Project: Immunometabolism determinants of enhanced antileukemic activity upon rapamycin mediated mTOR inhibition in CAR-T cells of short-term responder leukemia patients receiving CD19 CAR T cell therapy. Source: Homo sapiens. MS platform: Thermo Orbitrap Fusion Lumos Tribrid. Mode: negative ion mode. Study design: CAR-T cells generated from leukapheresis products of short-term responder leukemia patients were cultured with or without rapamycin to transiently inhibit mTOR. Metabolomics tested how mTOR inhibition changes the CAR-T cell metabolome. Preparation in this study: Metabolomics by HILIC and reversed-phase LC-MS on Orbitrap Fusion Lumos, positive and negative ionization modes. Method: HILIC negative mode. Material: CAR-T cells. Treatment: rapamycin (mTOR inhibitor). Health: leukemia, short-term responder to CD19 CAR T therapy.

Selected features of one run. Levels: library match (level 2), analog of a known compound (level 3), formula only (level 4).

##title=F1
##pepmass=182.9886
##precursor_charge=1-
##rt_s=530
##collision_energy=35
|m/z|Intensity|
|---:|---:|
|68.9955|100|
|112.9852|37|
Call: Ion formula C3HF6O2-; adduct and structure open. Confidence 0.99.
Annotated peaks: 68.9955 CF3- | 112.9852 C2F3O2- (loss of CHF3)

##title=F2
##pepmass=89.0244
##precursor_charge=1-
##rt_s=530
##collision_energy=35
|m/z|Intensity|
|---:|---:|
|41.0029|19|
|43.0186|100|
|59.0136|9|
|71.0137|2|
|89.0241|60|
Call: Ion formula C3H5O3-; adduct and structure open. Confidence 1.00.
Annotated peaks: 41.0029 C2HO- (loss of CH4O2) | 43.0186 C2H3O- (loss of CH2O2) | 59.0136 C2H3O2- (loss of CH2O) | 89.0241 precursor

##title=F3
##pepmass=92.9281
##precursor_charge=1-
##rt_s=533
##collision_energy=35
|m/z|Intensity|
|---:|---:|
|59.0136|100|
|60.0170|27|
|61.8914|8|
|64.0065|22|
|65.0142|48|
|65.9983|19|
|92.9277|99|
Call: Unknown.

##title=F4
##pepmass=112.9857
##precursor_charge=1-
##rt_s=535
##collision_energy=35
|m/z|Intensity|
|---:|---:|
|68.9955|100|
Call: Ion formula C2F3O2-; adduct and structure open. May be an in-source fragment. Confidence 1.00.
Annotated peaks: 68.9955 CF3- (loss of CO2)

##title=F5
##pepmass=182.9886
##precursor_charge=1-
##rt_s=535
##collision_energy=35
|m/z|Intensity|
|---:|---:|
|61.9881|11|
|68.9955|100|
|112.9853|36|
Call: Ion formula C3HF6O2-; adduct and structure open. Confidence 0.99.
Annotated peaks: 68.9955 CF3- | 112.9853 C2F3O2- (loss of CHF3)

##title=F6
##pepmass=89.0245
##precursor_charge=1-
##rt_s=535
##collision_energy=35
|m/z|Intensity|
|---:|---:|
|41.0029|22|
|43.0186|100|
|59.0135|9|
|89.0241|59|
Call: Ion formula C3H5O3-; adduct and structure open. Confidence 1.00.
Annotated peaks: 41.0029 C2HO- (loss of CH4O2) | 43.0186 C2H3O- (loss of CH2O2) | 59.0135 C2H3O2- (loss of CH2O) | 89.0241 precursor

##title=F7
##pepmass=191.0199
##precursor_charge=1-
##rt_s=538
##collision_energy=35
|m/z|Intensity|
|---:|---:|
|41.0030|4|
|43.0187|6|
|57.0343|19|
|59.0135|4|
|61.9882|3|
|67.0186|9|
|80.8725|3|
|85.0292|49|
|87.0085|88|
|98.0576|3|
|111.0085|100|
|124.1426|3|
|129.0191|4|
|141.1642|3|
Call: [M-H]-, C6H8O7, O=C(O)CC(O)(CC(=O)O)C(=O)O, Citric acid [level 2].
Annotated peaks: 41.0030 C2HO- | 43.0187 C2H3O- | 57.0343 C3H5O- | 59.0135 C2H3O2- acetate or sugar cross-ring ion | 67.0186 C4H3O- | 85.0292 C4H5O2- | 87.0085 C3H3O3- | 111.0085 C5H3O3- (loss of CH4O4) | 129.0191 C5H5O4- (loss of CH2O3)

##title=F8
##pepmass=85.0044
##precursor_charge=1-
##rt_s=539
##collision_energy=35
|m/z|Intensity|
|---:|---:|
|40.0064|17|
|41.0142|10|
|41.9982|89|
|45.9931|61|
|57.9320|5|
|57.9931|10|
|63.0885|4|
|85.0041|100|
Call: Ion formula C2HN2O2-; adduct and structure open. Confidence 0.92.
Annotated peaks: 41.9982 CNO- (loss of HNCO) | 57.9931 CNO2- (loss of HCN) | 85.0041 precursor

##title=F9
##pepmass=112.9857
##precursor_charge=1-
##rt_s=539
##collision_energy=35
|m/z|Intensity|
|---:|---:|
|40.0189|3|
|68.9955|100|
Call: Ion formula C2F3O2-; adduct and structure open. Class: Carboxylic acids and derivatives. May be an in-source fragment. Confidence 1.00.
Annotated peaks: 68.9955 CF3- (loss of CO2)

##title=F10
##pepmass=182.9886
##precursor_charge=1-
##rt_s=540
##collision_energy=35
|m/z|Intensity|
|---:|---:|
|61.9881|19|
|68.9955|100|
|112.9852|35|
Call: Ion formula C3HF6O2-; adduct and structure open. Class: Organooxygen compounds. Confidence 0.99.
Annotated peaks: 68.9955 CF3- | 112.9852 C2F3O2- (loss of CHF3)

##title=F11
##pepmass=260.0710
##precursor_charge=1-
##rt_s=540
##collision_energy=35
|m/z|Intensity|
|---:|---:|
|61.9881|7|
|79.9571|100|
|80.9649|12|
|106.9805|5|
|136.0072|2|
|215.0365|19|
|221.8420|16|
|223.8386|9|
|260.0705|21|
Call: Ion C9H14N3O4S-, likely [M-H]- of C9H15N3O4S; structure open. Confidence 0.95.
Annotated peaks: 80.9649 HO3S- | 106.9805 C2H3O3S- | 215.0365 C7H9N3O3S-• | 260.0705 precursor

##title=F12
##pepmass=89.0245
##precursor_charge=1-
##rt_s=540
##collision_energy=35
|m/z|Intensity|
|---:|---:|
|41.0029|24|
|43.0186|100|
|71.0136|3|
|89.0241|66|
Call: Ion formula C3H5O3-; adduct and structure open. Confidence 1.00.
Annotated peaks: 41.0029 C2HO- (loss of CH4O2) | 43.0186 C2H3O- (loss of CH2O2) | 89.0241 precursor
